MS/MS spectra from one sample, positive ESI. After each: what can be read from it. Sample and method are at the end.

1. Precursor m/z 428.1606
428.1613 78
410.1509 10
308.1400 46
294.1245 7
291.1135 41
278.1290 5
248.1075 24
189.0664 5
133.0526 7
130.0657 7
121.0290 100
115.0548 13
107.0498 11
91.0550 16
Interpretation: Ion C25H22N3O4+, likely [M+H]+ of C25H21N3O4; structure open. (p = 0.76). Retention 157 s.
Peaks:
- m/z 91.0550 C7H7+
- m/z 107.0498 C7H7O+
- m/z 115.0548 C9H7+
- m/z 121.0290 C7H5O2+
- m/z 130.0657 C9H8N+
- m/z 189.0664 C10H9N2O2+
- m/z 248.1075 C17H14NO+
- m/z 291.1135 C18H15N2O2+
- m/z 294.1245 C17H16N3O2+
- m/z 308.1400 C18H18N3O2+
- m/z 410.1509 C25H20N3O3+
- m/z 428.1613 C25H22N3O4+ (precursor)

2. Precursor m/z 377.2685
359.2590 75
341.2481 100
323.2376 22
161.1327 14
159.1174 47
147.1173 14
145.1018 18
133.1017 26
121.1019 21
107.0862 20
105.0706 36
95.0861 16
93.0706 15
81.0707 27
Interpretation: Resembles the [M+H-H2O]+ spectrum of cholic acid (CC(CCC(=O)O)C1CCC2C3C(O)CC4CC(O)CCC4(C)C3CC(O)C12C, m/z 391.2843); the precursor differs by -CH2. That gives C23H37O4+. The scaffold is a hypothesis. Retention 154 s.
Peaks:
- m/z 81.0707 C6H9+
- m/z 93.0706 C7H9+
- m/z 95.0861 C7H11+
- m/z 105.0706 C8H9+
- m/z 107.0862 C8H11+
- m/z 121.1019 C9H13+
- m/z 133.1017 C10H13+
- m/z 145.1018 C11H13+
- m/z 147.1173 C11H15+
- m/z 159.1174 C12H15+
- m/z 161.1327 C12H17+
- m/z 323.2376 C23H31O+
- m/z 341.2481 C23H33O2+
- m/z 359.2590 C23H35O3+

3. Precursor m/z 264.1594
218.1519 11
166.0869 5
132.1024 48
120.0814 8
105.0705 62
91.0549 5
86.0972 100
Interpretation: Ion C15H22NO3+, likely [M+H]+ of C15H21NO3; structure open. (p = 0.99). Retention 160 s.
Peaks:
- m/z 86.0972 C5H12N+
- m/z 91.0549 C7H7+
- m/z 105.0705 C8H9+
- m/z 120.0814 C8H10N+
- m/z 132.1024 C6H14NO2+
- m/z 166.0869 C9H12NO2+

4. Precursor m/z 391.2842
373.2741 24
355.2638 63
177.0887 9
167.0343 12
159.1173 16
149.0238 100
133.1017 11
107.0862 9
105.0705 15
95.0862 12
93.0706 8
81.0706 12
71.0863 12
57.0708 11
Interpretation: The ion is C24H39O4+. (p = 1.00). Retention 161 s.
Peaks:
- m/z 57.0708 C4H9+
- m/z 71.0863 C5H11+
- m/z 81.0706 C6H9+
- m/z 93.0706 C7H9+
- m/z 95.0862 C7H11+
- m/z 105.0705 C8H9+
- m/z 107.0862 C8H11+
- m/z 133.1017 C10H13+
- m/z 149.0238 C8H5O3+
- m/z 159.1173 C12H15+
- m/z 167.0343 C8H7O4+
- m/z 355.2638 C24H35O2+

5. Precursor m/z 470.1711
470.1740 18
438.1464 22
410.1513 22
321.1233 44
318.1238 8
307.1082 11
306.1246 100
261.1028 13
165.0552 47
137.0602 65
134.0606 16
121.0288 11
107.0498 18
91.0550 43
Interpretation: The ion is C27H24N3O5+. (p = 0.95). Retention 162 s.
Peaks:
- m/z 91.0550 C7H7+
- m/z 107.0498 C7H7O+
- m/z 121.0288 C7H5O2+
- m/z 134.0606 C8H8NO+
- m/z 137.0602 C8H9O2+
- m/z 165.0552 C9H9O3+
- m/z 261.1028 C17H13N2O+
- m/z 306.1246 C18H16N3O2+
- m/z 307.1082 C18H15N2O3+
- m/z 410.1513 C25H20N3O3+
- m/z 438.1464 C26H20N3O4+
- m/z 470.1740 C27H24N3O5+ (precursor)
Ranked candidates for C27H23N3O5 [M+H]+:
- COC(c1ccc(O)cc1)C1(O)N=C2C(Cc3ccccc3)=NC(c3ccc(O)cc3)=CN2C1=O (in silico) (0.15)
- COOC1(Cc2ccc(O)cc2)N=C2C(Cc3ccccc3)=NC(c3ccc(O)cc3)=CN2C1=O (0.03)
- not listed (0.82)

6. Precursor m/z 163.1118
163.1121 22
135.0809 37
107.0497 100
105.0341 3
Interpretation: The ion is C11H15O+. (p = 1.00). Retention 161 s.
Peaks:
- m/z 107.0497 C7H7O+
- m/z 135.0809 C9H11O+
- m/z 163.1121 C11H15O+ (precursor)
Ranked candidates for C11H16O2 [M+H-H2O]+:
- 1-(4-ethoxyphenyl)propan-1-ol, CCOc1ccc(C(O)CC)cc1 (0.18)
- not listed (0.82)

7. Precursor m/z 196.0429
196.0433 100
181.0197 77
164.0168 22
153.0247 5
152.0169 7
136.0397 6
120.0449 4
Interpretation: Ion C9H10NO2S+, likely [M+H]+ of C9H9NO2S; structure open. (p = 0.81). Retention 154 s.
Peaks:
- m/z 120.0449 C7H6NO+
- m/z 136.0397 C7H6NO2+
- m/z 152.0169 C7H6NOS+
- m/z 164.0168 C8H6NOS+
- m/z 181.0197 C8H7NO2S+•
- m/z 196.0433 C9H10NO2S+ (precursor)

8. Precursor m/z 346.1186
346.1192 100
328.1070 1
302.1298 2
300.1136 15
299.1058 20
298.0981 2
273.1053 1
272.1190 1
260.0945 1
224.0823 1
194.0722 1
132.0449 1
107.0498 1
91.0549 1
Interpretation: Ion C20H16N3O3+, likely [M+H]+ of C20H15N3O3; structure open. (p = 0.96). Retention 156 s.
Peaks:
- m/z 107.0498 C7H7O+
- m/z 132.0449 C8H6NO+
- m/z 194.0722 C12H8N3+
- m/z 298.0981 C19H12N3O+
- m/z 299.1058 C19H13N3O+•
- m/z 300.1136 C19H14N3O+
- m/z 302.1298 C19H16N3O+
- m/z 346.1192 C20H16N3O3+ (precursor)

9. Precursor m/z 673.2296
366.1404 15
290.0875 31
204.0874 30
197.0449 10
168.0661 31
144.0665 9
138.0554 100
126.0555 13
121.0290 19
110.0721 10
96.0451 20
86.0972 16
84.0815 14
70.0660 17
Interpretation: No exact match. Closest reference: 6'-SLN, CC(=O)NC1C(O)OC(CO)C(OC2OC(COC3(C(=O)O)CC(O)C(NC(C)=O)C(C(O)C(O)CO)O3)C(O)C(O)C2O)C1O ([M+H-H2O]+ 657.2349), shifted by +15.9949 (+O). Ion formula C25H41N2O19+. Treat the relationship as a lead only. Retention 154 s.
Peaks:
- m/z 96.0451 C5H6NO+
- m/z 121.0290 C7H5O2+
- m/z 126.0555 C6H8NO2+
- m/z 138.0554 C7H8NO2+
- m/z 144.0665 C6H10NO3+
- m/z 168.0661 C8H10NO3+
- m/z 197.0449 C9H9O5+
- m/z 204.0874 C8H14NO5+
- m/z 290.0875 C11H16NO8+
- m/z 366.1404 C14H24NO10+

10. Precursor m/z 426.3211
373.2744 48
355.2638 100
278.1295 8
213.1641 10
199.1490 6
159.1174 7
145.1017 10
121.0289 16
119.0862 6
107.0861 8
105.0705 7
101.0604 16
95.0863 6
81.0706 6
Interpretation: Putatively cholic acid (C24H40O5, [M+NH4]+): C(CC(C)C1CCC2C3C(O)CC4CC(O)CCC4(C)C3CC(O)C12C)C(=O)O. Retention 162 s.
Peaks:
- m/z 81.0706 C6H9+
- m/z 95.0863 C7H11+
- m/z 101.0604 C5H9O2+ (*C(C)CCC(=O)O)
- m/z 105.0705 C8H9+
- m/z 107.0861 C8H11+
- m/z 119.0862 C9H11+
- m/z 145.1017 C11H13+
- m/z 159.1174 C12H15+
- m/z 199.1490 C15H19+
- m/z 213.1641 C16H21+
- m/z 355.2638 C24H35O2+
- m/z 373.2744 C24H37O3+

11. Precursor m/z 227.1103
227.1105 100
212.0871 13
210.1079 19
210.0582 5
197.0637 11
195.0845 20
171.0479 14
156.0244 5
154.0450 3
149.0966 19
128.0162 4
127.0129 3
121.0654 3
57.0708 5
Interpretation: Ion C12H19O2S+, likely [M+H]+ of C12H18O2S; structure open. (p = 0.94). Retention 155 s.
Peaks:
- m/z 57.0708 C4H9+
- m/z 121.0654 C8H9O+
- m/z 149.0966 C10H13O+
- m/z 154.0450 C8H10OS+•
- m/z 156.0244 C7H8O2S+•
- m/z 171.0479 C8H11O2S+
- m/z 195.0845 C11H15OS+
- m/z 197.0637 C10H13O2S+
- m/z 210.1079 C12H18OS+•
- m/z 212.0871 C11H16O2S+•
- m/z 227.1105 C12H19O2S+ (precursor)

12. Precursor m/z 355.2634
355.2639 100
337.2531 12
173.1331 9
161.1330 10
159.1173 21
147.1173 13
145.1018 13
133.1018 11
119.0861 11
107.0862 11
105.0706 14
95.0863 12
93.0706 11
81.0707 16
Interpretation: The ion is C24H35O2+. (p = 1.00). Retention 158 s.
Peaks:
- m/z 81.0707 C6H9+
- m/z 93.0706 C7H9+
- m/z 95.0863 C7H11+
- m/z 105.0706 C8H9+
- m/z 107.0862 C8H11+
- m/z 119.0861 C9H11+
- m/z 133.1018 C10H13+
- m/z 145.1018 C11H13+
- m/z 147.1173 C11H15+
- m/z 159.1173 C12H15+
- m/z 161.1330 C12H17+
- m/z 173.1331 C13H17+
- m/z 355.2639 C24H35O2+ (precursor)

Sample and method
Organism or sample type: Mus musculus
Acquired on: Q Exactive Plus
Study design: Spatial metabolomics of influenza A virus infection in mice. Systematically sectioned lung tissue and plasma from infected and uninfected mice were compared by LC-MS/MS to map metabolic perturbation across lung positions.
Sample: health: healthy; extract: methanol-water then dichloromethane-methanol; method: C8 reverse phase, positive polarity, ddMS2, Q Exactive Plus; latitude and longitude as deposited: 35.19 N, 97.44 W; treatment: uninfected control; material: plasma
Dataset: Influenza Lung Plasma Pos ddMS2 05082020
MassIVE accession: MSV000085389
